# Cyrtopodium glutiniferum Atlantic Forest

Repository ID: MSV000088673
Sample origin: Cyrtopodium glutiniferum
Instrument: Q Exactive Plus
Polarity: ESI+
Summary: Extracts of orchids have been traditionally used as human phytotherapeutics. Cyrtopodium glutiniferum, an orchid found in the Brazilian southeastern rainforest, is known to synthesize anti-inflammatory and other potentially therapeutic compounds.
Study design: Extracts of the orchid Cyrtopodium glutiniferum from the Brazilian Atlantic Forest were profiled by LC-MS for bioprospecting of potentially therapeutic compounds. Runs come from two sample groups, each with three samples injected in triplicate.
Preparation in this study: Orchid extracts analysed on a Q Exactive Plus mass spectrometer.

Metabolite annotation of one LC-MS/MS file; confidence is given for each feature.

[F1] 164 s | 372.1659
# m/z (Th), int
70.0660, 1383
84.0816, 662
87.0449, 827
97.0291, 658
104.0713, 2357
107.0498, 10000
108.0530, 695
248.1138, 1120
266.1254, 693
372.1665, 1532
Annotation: Composition C17H26NO8+; not identified further.
Annotated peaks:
70.0660: C4H8N+
84.0816: C5H10N+
87.0449: C4H7O2+
97.0291: C5H5O2+
104.0713: C4H10NO2+
107.0498: C7H7O+
248.1138: C10H18NO6+ (loss of C7H8O2)
266.1254: C10H20NO7+ (loss of C7H6O)
372.1665: C17H26NO8+ (precursor)

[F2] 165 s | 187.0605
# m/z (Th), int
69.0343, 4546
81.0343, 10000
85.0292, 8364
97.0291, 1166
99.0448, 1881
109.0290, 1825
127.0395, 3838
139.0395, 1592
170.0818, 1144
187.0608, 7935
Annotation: Composition C8H11O5+; not identified further.
Annotated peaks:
69.0343: C4H5O+ (loss of C4H6O4)
81.0343: C5H5O+ (loss of C3H6O4)
85.0292: C4H5O2+ (loss of C4H6O3)
97.0291: C5H5O2+ (loss of C3H6O3)
99.0448: C5H7O2+ (loss of C3H4O3)
109.0290: C6H5O2+ (loss of C2H6O3)
127.0395: C6H7O3+ (loss of C2H4O2)
139.0395: C7H7O3+ (loss of CH4O2)
187.0608: C8H11O5+ (precursor)

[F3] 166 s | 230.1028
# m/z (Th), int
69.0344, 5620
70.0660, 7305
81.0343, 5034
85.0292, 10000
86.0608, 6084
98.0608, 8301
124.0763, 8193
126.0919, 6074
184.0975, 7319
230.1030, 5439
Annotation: Composition C10H16NO5+; not identified further.
Possible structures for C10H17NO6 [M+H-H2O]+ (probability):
Linamarin, CC(C)(C#N)OC1OC(CO)C(O)C(O)C1O (0.14)
other (0.86)
Annotated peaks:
69.0344: C4H5O+ (loss of C6H11NO4)
70.0660: C4H8N+ (loss of C6H8O5)
81.0343: C5H5O+ (loss of C5H11NO4)
85.0292: C4H5O2+ (loss of C6H11NO3)
86.0608: C4H8NO+ (loss of C6H8O4)
98.0608: C5H8NO+ (loss of C5H8O4)
124.0763: C7H10NO+ (loss of C3H6O4)
126.0919: C7H12NO+ (loss of C3H4O4)
184.0975: C9H14NO3+ (loss of CH2O2)
230.1030: C10H16NO5+ (precursor)
